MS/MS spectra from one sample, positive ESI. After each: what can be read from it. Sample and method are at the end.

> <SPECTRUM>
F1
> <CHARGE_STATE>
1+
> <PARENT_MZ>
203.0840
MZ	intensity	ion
97.9720	0.06
99.0528	0.17
106.9197	0.07
109.0768	0.07	C6H9N2+ loss of C2H6O2S
109.9954	0.06
115.0576	0.06	C6H11S+ loss of C2H4N2O2
117.0558	0.06
118.0651	0.22	C8H8N+ loss of H7NO2S
121.0227	0.11
127.0856	0.21	C6H11N2O+ loss of C2H4OS
128.0513	0.07	C6H10NS+ loss of C2H5NO2
142.0637	0.06
143.0690	0.15
144.0822	0.08	C7H14NS+ loss of CHNO2
146.0593	0.18
153.0679	0.07	C4H13N2O2S+ loss of C4H2
155.0807	1.00	C7H11N2O2+ loss of CH4S
155.1134	0.09
156.0843	0.11
157.0777	0.10	C7H13N2S+ loss of CH2O2
161.9792	0.07
163.9395	0.07
169.0403	0.08
177.0270	0.08
181.0453	0.09
184.0838	0.07
188.0694	0.38
203.0812	0.06
C8H15N2O2S+; most likely C8H14N2O2S as [M+H]+. No structure assigned. Estimated probability 0.91. RT 1.3 min.

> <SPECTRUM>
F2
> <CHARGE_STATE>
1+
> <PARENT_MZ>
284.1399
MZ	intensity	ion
130.0652	1.00	C9H8N+ indolylmethyl (quinolinium)
131.0675	0.10
132.0772	0.04	C4H10N3O2+ loss of C12H8
159.0909	0.05	C10H11N2+ tryptophan immonium
170.0580	0.12	C11H8NO+ loss of C5H10N2O
239.1169	0.03
284.1385	0.44	C16H18N3O2+ precursor
Putatively cyclo(L-Trp-L-Pro) (C16H17N3O2, [M+H]+): O=C1NC(Cc2c[nH]c3ccccc23)C(=O)N2CCCC12. RT 4.0 min.

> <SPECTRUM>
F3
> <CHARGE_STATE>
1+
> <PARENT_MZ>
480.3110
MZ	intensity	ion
98.9854	0.08	H4O4P+
121.1050	0.09
137.1321	0.10	C10H17+
155.0096	0.12	C3H8O5P+
180.0161	0.12
184.0693	0.09
211.9461	0.11
261.1665	0.08
267.0854	0.10
296.9882	0.09
308.2933	0.17	C20H38NO+ loss of C3H9O6P
309.2926	0.08
335.1331	0.08
339.2896	1.00	C21H39O3+ loss of C2H8NO4P
340.2973	0.19
341.1568	0.11
341.2083	0.08	C15H34O6P+ loss of C8H13NO
419.2568	0.14	C21H40O6P+ loss of C2H7NO
419.9807	0.11
420.1621	0.10
441.2910	0.13
462.2930	0.15	C23H45NO6P+ loss of H2O
463.2943	0.13
477.7932	0.11
478.3024	0.13
478.4503	0.08
478.7856	0.08
480.3080	0.68
The ion is C23H47NO7P+. Class: Glycerophospholipids. Estimated probability 0.99. RT 9.3 min.

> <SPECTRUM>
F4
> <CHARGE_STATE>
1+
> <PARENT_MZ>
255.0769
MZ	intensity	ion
112.9540	0.09
127.0485	0.09
139.9876	0.09
146.0974	0.12
154.0634	0.43	C11H8N+ loss of C3H3NO3
155.0714	0.10
169.0482	0.11
169.1336	0.09
175.1494	0.15
177.0165	0.09
180.0613	0.09
181.0760	1.00	C12H9N2+ loss of C2H2O3
181.1204	0.09
182.0556	0.17
193.0859	0.09
200.1628	0.09
209.0694	0.66	C13H9N2O+ loss of CH2O2
212.8769	0.09
217.0700	0.10
220.1331	0.11
227.0794	1.00	C13H11N2O2+ loss of CO
228.0809	0.24
231.9420	0.09
236.1619	0.12
237.0648	0.87	C14H9N2O2+ loss of H2O
238.0637	0.17
239.0682	0.10
255.0755	0.74	C14H11N2O3+ precursor
C14H11N2O3+; most likely C14H10N2O3 as [M+H]+. No structure assigned. Estimated probability 0.93. RT 6.0 min.
Chance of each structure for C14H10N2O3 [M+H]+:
  9H-Pyrido(3,4-b)indole-3-carboxylic acid, 1-acetyl-, CC(=O)c1nc(C(=O)O)cc2c1[nH]c1ccccc12, p=0.09
  O=C(O)c1cc2c([nH]c3ccccc32)c(C=CO)n1 (in silico), p=0.08
  other, p=0.83

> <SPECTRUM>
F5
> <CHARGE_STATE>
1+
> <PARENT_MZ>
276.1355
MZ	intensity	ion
102.9748	0.07
120.0810	0.39	C8H10N+ loss of C6H8N2O3
121.0876	0.10
128.0581	0.08
141.0231	0.10
158.0803	0.07	C7H12NO3+ loss of C7H6N2
161.0939	0.09
174.0868	0.09	C6H12N3O3+ loss of C8H6
185.0545	0.08
186.0521	0.08
186.0928	0.15	C12H12NO+ loss of C2H6N2O2
194.9319	0.07
198.0116	0.09
198.1264	0.08
199.9683	0.07
203.1193	0.08	C12H15N2O+ loss of C2H3NO2
212.9493	0.09
218.8827	0.08
231.1108	0.31	C13H15N2O2+ loss of CH3NO
232.1158	0.08
233.1193	0.08
242.0826	0.08
258.1163	0.09
258.2474	0.08
258.9419	0.11
259.1072	1.00	C14H15N2O3+ loss of NH3
260.1074	0.08
261.1145	0.08
Tentative composition C14H18N3O3+. Estimated probability 0.57. RT 1.6 min.

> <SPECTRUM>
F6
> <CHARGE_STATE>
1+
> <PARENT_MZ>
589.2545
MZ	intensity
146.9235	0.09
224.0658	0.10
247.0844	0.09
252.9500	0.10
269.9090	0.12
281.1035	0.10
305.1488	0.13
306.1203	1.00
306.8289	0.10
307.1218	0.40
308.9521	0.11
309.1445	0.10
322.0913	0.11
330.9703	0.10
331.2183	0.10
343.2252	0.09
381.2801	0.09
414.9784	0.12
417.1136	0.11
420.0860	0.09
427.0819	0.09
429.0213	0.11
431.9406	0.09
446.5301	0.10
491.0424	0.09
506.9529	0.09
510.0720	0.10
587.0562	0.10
cyclo(L-Trp-L-Pro), O=C1NC(Cc2c[nH]c3ccccc23)C(=O)N2CCCC12 or a close isomer (C16H17N3O2, [2M+Na]+). Another ion of the same compound would help confirm this. Estimated probability 0.91. RT 4.0 min.

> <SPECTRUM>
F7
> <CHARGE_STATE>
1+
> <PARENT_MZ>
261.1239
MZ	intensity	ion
103.0563	0.08
114.0548	0.05	C5H8NO2+ loss of C9H9NO
120.0800	0.35	C8H10N+ loss of C6H7NO3
121.0819	0.04
124.0630	0.04
125.0714	0.04	C6H9N2O+ loss of C8H8O2
130.0250	0.04
132.0777	0.04
141.0562	0.05
142.0697	0.04
158.0917	0.06
160.1132	0.10	C11H14N+ loss of C3H3NO3
169.0662	0.04	C12H9O+ loss of C2H8N2O2
170.0705	0.16
170.0981	0.08	C12H12N+ loss of C2H5NO3
171.0715	0.04
176.0169	0.04
185.0816	0.05
187.1211	0.12	C12H15N2+ loss of C2H2O3
215.1171	0.27	C13H15N2O+ loss of CH2O2
220.1152	0.05
222.1217	0.04
241.1516	0.05
243.1100	0.07	C14H15N2O2+ loss of H2O
244.0716	0.06
252.1529	0.05
259.1053	0.06
261.1233	1.00	C14H17N2O3+ precursor
Tentative composition C14H17N2O3+. Estimated probability 0.80. RT 2.9 min.
Chance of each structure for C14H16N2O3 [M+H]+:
  cyclo(Phe-4-Hyp), O=C1C(Cc2ccccc2)N=C(O)C2CC(O)CN12, p=0.10
  cyclo(-L-Phe-D-6-Hyp), O=C1C(Cc2ccccc2)N=C(O)C2(O)CCCN12, p=0.06
  other, p=0.84

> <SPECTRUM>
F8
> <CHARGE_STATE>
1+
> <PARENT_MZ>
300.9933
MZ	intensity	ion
108.0024	0.02
122.0087	0.02
138.9668	0.02
165.9781	0.46	C7H4NS2+ loss of C7H5NS
166.9827	0.07
167.9731	0.03
224.0391	0.02
225.0439	0.01
268.0103	0.02
269.0186	0.02	C14H9N2S2+ loss of S
300.9923	1.00	C14H9N2S3+ precursor
C14H9N2S3+; most likely C14H8N2S3 as [M+H]+. No structure assigned. Estimated probability 0.95. RT 9.7 min.
Chance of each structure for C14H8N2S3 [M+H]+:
  2-(1,3-benzothiazol-2-ylsulfanyl)-1,3-benzothiazole, c1ccc2sc(Sc3nc4ccccc4s3)nc2c1, p=0.35
  1-isothiocyanato-4-(4-isothiocyanatophenyl)sulfanylbenzene, S=C=Nc1ccc(Sc2ccc(N=C=S)cc2)cc1, p=0.06
  other, p=0.59

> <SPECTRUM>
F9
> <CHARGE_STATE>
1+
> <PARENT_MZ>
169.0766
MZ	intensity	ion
96.0101	0.01
105.0716	0.01
107.9594	0.01
109.0125	0.01
109.0602	0.01
110.9723	0.01
114.0480	0.01
115.0546	0.12	C9H7+ loss of C2H2N2
116.0568	0.03
119.9611	0.01
120.0810	0.01
121.0831	0.01
122.0254	0.01
127.0445	0.01
128.0491	0.01	C9H6N+ loss of C2H3N
129.0583	0.01
134.9430	0.01
140.0473	0.01	C10H6N+ loss of CH3N
141.0555	0.03
142.0634	0.03	C10H8N+ loss of HCN
143.0677	0.01
145.0527	0.01
147.0152	0.01
147.9941	0.01
153.0162	0.01
159.0092	0.01
167.0582	0.02
169.0758	1.00	C11H9N2+ precursor
C11H9N2+; most likely C11H8N2 as [M+H]+. No structure assigned. Class: Indoles and derivatives. Estimated probability 0.99. RT 3.0 min.
Chance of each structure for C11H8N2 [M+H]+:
  Norharman, c1ccc2c(c1)[nH]c1cnccc12, p=0.11
  Carboline, c1ccc2c(c1)[nH]c1ncccc12, p=0.11
  1H-pyrrolo[3,2-g]isoquinoline, c1cc2cc3cc[nH]c3cc2cn1, p=0.08
  other, p=0.70

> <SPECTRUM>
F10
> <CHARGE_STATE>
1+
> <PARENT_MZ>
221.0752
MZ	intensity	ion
109.0101	0.12	C6H5S+ loss of C5H8N2O
116.0460	0.03
118.0592	0.03
124.0223	0.04	C6H6NS+ loss of C5H7NO
131.0006	0.03
134.0844	0.03
136.0232	0.11
137.0084	0.03
141.0041	0.03
143.0606	0.03
149.0299	0.04
150.0365	0.19	C8H8NS+ loss of C3H5NO
151.0368	0.03
152.0307	0.03
160.0222	0.03	C9H6NS+ loss of C2H7NO
163.0300	0.03
175.0303	0.07	C9H7N2S+ loss of C2H6O
177.0472	0.38	C9H9N2S+ loss of C2H4O
177.0747	0.03
178.0497	0.07
189.0437	0.04
189.9160	0.03
190.0559	0.03
195.0182	0.03
201.0704	0.03
203.0615	0.04	C11H11N2S+ loss of H2O
214.9143	0.04
221.0733	1.00	C11H13N2OS+ precursor
C11H12N2OS, [M+H]+: 2-(4-Morpholinyl)benzothiazole or an isomer (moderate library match). c1ccc2sc(N3CCOCC3)nc2c1. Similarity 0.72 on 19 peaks. RT 5.2 min.

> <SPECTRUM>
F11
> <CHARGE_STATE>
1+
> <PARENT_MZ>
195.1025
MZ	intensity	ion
95.0475	0.20	C6H7O+ loss of C5H8O2
96.9329	0.06
101.9516	0.06
109.9893	0.06
121.0270	0.20	C7H5O2+ loss of C4H10O
122.0289	0.07
123.0815	0.15	C8H11O+ loss of C3H4O2
129.0693	0.05	C10H9+ loss of CH6O3
133.0839	0.06
134.9485	0.08
135.1189	0.05
139.0380	0.07	C7H7O3+ loss of C4H8
143.0846	0.07
146.9527	0.07
146.9937	0.08
149.0596	0.30	C9H9O2+ loss of C2H6O
150.0594	0.06
155.0120	0.06
157.0056	0.10
158.0197	0.08
167.0691	1.00	C9H11O3+ loss of C2H4
168.0717	0.09
169.1318	0.06
174.0845	0.06
179.9920	0.05
186.0416	0.06
193.0335	0.08
193.1608	0.08
C11H15O3+; most likely C11H14O3 as [M+H]+. No structure assigned. Estimated probability 0.94. RT 7.9 min.
Chance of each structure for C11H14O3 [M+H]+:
  Butyl paraben, CCCCOC(=O)c1ccc(O)cc1, p=0.24
  Ethyl 4-ethoxybenzoate, CCOC(=O)c1ccc(OCC)cc1, p=0.15
  other, p=0.61

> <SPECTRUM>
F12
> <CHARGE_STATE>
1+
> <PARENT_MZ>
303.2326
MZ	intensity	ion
91.0518	0.11
105.0704	0.14	C8H9+ loss of C12H22O2
107.0861	0.12	C8H11+ loss of C12H20O2
109.0997	0.09	C8H13+ loss of C12H18O2
119.0848	0.28	C9H11+ loss of C11H20O2
121.1009	0.08	C9H13+ loss of C11H18O2
131.0838	0.14	C10H11+ loss of C10H20O2
133.1000	0.18	C10H13+ loss of C10H18O2
135.1181	0.09	C10H15+ loss of C10H16O2
147.1177	0.22	C11H15+ loss of C9H16O2
149.1342	0.09
159.1168	0.09	C12H15+ loss of C8H16O2
161.1315	0.16	C12H17+ loss of C8H14O2
163.1512	0.11
167.1092	0.09
175.1480	0.19	C13H19+ loss of C7H12O2
183.1186	0.09
187.1481	0.10	C14H19+ loss of C6H12O2
189.1629	0.12	C14H21+ loss of C6H10O2
201.1254	0.09	C14H17O+ loss of C6H14O
201.1614	0.10	C15H21+ loss of C5H10O2
207.1350	0.11
215.1411	0.09	C15H19O+ loss of C5H12O
219.1373	0.10	C14H19O2+ loss of C6H12
267.2077	0.12	C20H27+ loss of 2 H2O
285.2184	0.17	C20H29O+ loss of H2O
286.2221	0.09
303.2301	1.00	C20H31O2+ precursor
The ion is C20H31O2+. Estimated probability 1.00. RT 11.1 min.

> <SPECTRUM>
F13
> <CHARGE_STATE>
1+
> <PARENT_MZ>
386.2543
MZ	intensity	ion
119.0822	0.11
143.0893	0.07
145.1001	0.11	C11H13+
149.0930	0.08
151.1144	0.07
152.0577	0.06
157.1021	0.07	C12H13+
173.1342	0.12
220.1656	0.07
230.1663	0.07
239.1768	0.07	C18H23+ loss of C2H13NO6
257.1904	0.10	C18H25O+ loss of C2H11NO5
275.2014	0.32	C18H27O2+ loss of C2H9NO4
276.2027	0.09
286.2196	0.09
293.2112	0.13	C18H29O3+ loss of C2H7NO3
301.9127	0.07
304.2257	0.24	C19H30NO2+ loss of CH6O4
322.2376	0.16	C19H32NO3+ loss of CH2O2 + H2O
331.0104	0.09
332.2227	0.20	C20H30NO3+ loss of 3 H2O
339.9336	0.08
343.2182	0.07
350.2314	1.00	C20H32NO4+ loss of 2 H2O
351.2351	0.11
351.3096	0.06
368.2411	0.43	C20H34NO5+ loss of H2O
370.2458	0.10
C20H36NO6+; most likely C20H35NO6 as [M+H]+. No structure assigned. Estimated probability 0.92. RT 6.4 min.

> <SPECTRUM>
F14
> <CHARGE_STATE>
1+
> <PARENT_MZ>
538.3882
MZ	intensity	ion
104.1079	0.38	C5H14NO+
125.0027	0.11
182.1560	0.13
184.0722	1.00	C5H15NO4P+
185.0749	0.14
186.0743	0.13
199.0693	0.11
224.1050	0.10
236.9152	0.15
254.9899	0.11
256.2276	0.12	C15H30NO2+
259.1155	0.11
266.8709	0.10
375.2003	0.12
415.9082	0.10
448.1727	0.12
463.2886	0.10
471.1652	0.10
474.1983	0.12
477.3281	0.10	C25H50O6P+ loss of C2H7NO
493.1979	0.11
494.8125	0.12
495.3483	0.11	C25H52O7P+ loss of C2H5N
520.3635	0.21
521.3809	0.10
535.4160	0.10
536.5817	0.10
538.3849	0.76	C27H57NO7P+ precursor
[M+H]+ of LPC 19:0, C27H56NO7P (rule-based lipid annotation). RT 10.7 min.

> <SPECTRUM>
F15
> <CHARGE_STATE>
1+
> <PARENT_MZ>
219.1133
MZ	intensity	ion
91.0536	0.05	C7H7+ loss of C5H8N2O2
102.0459	0.05
102.0640	0.04
103.0537	0.28	C8H7+ loss of C4H8N2O2
104.0602	0.05
107.0515	0.04
113.0347	0.15	C4H5N2O2+ loss of C8H10
113.9651	0.05
117.0537	0.04
118.9258	0.05
119.0821	0.05	C4H11N2O2+ loss of C8H4
120.0808	1.00	C8H10N+ loss of C4H5NO2
121.0833	0.13
128.0582	0.19
131.0486	0.05	C9H7O+ loss of C3H8N2O
131.0733	0.08
132.9552	0.05
142.0674	0.05
146.0964	0.26	C10H12N+ loss of C2H3NO2
147.0997	0.08
148.0727	0.08
174.0913	0.17	C11H12NO+ loss of CH3NO
175.0888	0.07
191.1160	0.32	C11H15N2O+ loss of CO
192.1159	0.08
195.1294	0.05
217.1025	0.07
219.1111	0.69	C12H15N2O2+ precursor
C12H15N2O2+; most likely C12H14N2O2 as [M+H]+. No structure assigned. Estimated probability 0.94. RT 2.9 min.
Chance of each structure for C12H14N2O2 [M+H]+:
  Cyclo(L-Phe-Ala), CC1NC(=O)C(Cc2ccccc2)NC1=O, p=0.52
  other, p=0.48

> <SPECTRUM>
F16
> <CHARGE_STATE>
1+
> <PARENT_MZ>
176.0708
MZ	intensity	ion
101.9515	0.11
103.0642	0.10
118.0640	0.37	C8H8N+ loss of C2H2O2
119.0691	0.08
128.0627	0.10
130.0642	1.00	C9H8N+ loss of CH2O2
131.0016	0.13
131.0701	0.15
131.9932	0.09
132.0173	0.07
135.0078	0.08
135.0587	0.11
138.9487	0.07
142.0223	0.12
143.0630	0.10
144.0670	0.08
146.0925	0.07
152.1289	0.11
152.9917	0.11
155.0268	0.12
158.0096	0.09
158.0606	0.17	C10H8NO+ loss of H2O
158.9290	0.12
159.0670	0.10
161.0713	0.08
164.0400	0.10
165.8292	0.08
176.0709	0.18	C10H10NO2+ precursor
C10H10NO2+; most likely C10H9NO2 as [M+H]+. No structure assigned. Estimated probability 0.98. RT 3.5 min.

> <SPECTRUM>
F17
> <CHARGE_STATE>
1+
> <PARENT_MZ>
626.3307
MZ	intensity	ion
116.0765	0.16
183.1494	0.98	C10H19N2O+
184.1482	0.27
188.0433	0.28
206.0556	0.27	C9H8N3O3+
211.1432	0.62	C11H19N2O2+
229.1526	0.26	C11H21N2O3+
273.1335	0.96
287.9452	0.19
289.9382	0.17
301.1294	0.42
326.2062	1.00
327.2044	0.33
393.9792	0.21
394.9793	0.19
398.1788	0.60
399.1825	0.28
413.9702	0.18
478.9870	0.16
483.2646	0.17
511.2672	0.50
512.2668	0.27
541.0040	0.29
542.0129	0.15
622.0260	0.46
623.0290	0.82
624.0303	0.81
626.3298	0.25	C31H44N7O7+ precursor
C31H44N7O7+; most likely C31H43N7O7 as [M+H]+. No structure assigned. Estimated probability 0.93. RT 6.6 min.

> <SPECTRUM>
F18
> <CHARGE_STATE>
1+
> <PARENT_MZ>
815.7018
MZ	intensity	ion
98.9814	0.06
125.0015	0.06
172.1093	0.06
180.9626	0.05
183.7981	0.06
184.0728	1.00	C5H15NO4P+
185.0754	0.10
245.0868	0.05	C6H18N2O6P+
248.1559	0.07
329.2497	0.05	C22H33O2+
376.0294	0.05
390.2899	0.05
392.3774	0.05
429.4509	0.07
455.3127	0.06
493.3304	0.07
524.9268	0.06
611.3313	0.06
644.0027	0.06
655.9659	0.06
656.6002	0.05
676.7667	0.07
739.1355	0.05
767.1693	0.06
781.3290	0.06
812.5994	0.06
813.6813	0.34
815.6970	0.28	C47H96N2O6P+ precursor
Level 3: SM 42:1;O2 | C47H95N2O6P | [M+H]+. RT 10.6 min.

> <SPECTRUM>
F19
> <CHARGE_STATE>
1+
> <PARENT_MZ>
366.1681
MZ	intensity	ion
130.1573	0.06	C8H20N+
143.1182	0.09	C7H15N2O+
167.9928	0.06	C7H6NS2+ loss of C11H22N2O
194.0091	0.14	C9H8NS2+ loss of C9H20N2O
199.1798	1.00	C11H23N2O+ loss of C7H5NS2
200.1841	0.14
237.0137	0.33	C10H9N2OS2+ loss of C8H19N
239.0106	0.04
325.2115	0.03
366.1639	0.07	C18H28N3OS2+ precursor
C18H28N3OS2+; most likely C18H27N3OS2 as [M+H]+. No structure assigned. Class: Benzothiazoles. Estimated probability 0.96. RT 9.5 min.

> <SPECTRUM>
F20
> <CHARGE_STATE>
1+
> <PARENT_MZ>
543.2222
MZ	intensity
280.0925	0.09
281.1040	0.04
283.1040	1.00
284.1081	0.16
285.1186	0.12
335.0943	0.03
The ion is C28H32N4NaO6+. Estimated probability 0.98. RT 3.1 min.

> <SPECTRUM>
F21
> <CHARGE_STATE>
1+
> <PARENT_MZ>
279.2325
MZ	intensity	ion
95.0856	0.14	C7H11+ loss of C11H20O2
97.1016	0.04	C7H13+ loss of C11H18O2
109.1018	0.22	C8H13+ loss of C10H18O2
121.1023	0.06	C9H13+ loss of C9H18O2
123.1156	0.16	C9H15+ loss of C9H16O2
124.1203	0.04
131.0862	0.04	C10H11+ loss of C8H20O2
135.1174	0.04	C10H15+ loss of C8H16O2
137.1325	0.07	C10H17+ loss of C8H14O2
138.1338	0.06
141.0944	0.04
145.0989	0.10
147.1184	0.06	C11H15+ loss of C7H16O2
149.0262	0.05
151.1100	0.04	C10H15O+ loss of C8H16O
159.1166	0.06
166.1320	0.04
167.1030	0.09
173.1354	0.05
179.1430	0.07	C12H19O+ loss of C6H12O
181.1261	0.04
195.1374	0.05	C12H19O2+ loss of C6H12
209.1549	0.06	C13H21O2+ loss of C5H10
243.2061	0.09
261.2224	0.12	C18H29O+ loss of H2O
262.2218	0.04
272.9458	0.04
279.2319	1.00	C18H31O2+ precursor
The ion is C18H31O2+. Estimated probability 1.00. RT 11.2 min.

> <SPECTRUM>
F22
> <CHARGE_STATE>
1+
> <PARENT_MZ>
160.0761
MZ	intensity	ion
103.0535	0.05	C8H7+ loss of C2H3NO
105.0683	0.05	C8H9+ loss of C2HNO
107.0328	0.05
109.0477	0.04
110.9827	0.04
115.0525	0.18	C9H7+ loss of CH3NO
116.0394	0.06
117.0569	0.14
118.0602	0.09
123.0188	0.05
123.0475	0.04
128.0529	0.10
129.0554	0.04
130.0646	0.62	C9H8N+ loss of CH2O
130.9091	0.04
131.0702	0.08
132.0570	0.05
132.0792	0.15	C9H10N+ loss of CO
134.0450	0.05
138.0442	0.05
141.0537	0.11
142.0659	0.07	C10H8N+ loss of H2O
143.0729	0.49
144.0762	0.04
147.1019	0.05
150.9844	0.04
158.0630	0.07
160.0739	1.00	C10H10NO+ precursor
C10H10NO+; most likely C10H9NO as [M+H]+. No structure assigned. Estimated probability 0.91. RT 0.6 min.
Chance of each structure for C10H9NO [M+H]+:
  quinolin-4-ylmethanol, OCc1ccnc2ccccc12, p=0.21
  2,3-dihydro-1H-furo[3,4-f]indole, c1occ2cc3c(cc12)CCN3, p=0.04
  other, p=0.75

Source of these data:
Source given for the study: mixed oral bacterial isolates
Mass spectrometer: maXis
Material: biofilm extract
Data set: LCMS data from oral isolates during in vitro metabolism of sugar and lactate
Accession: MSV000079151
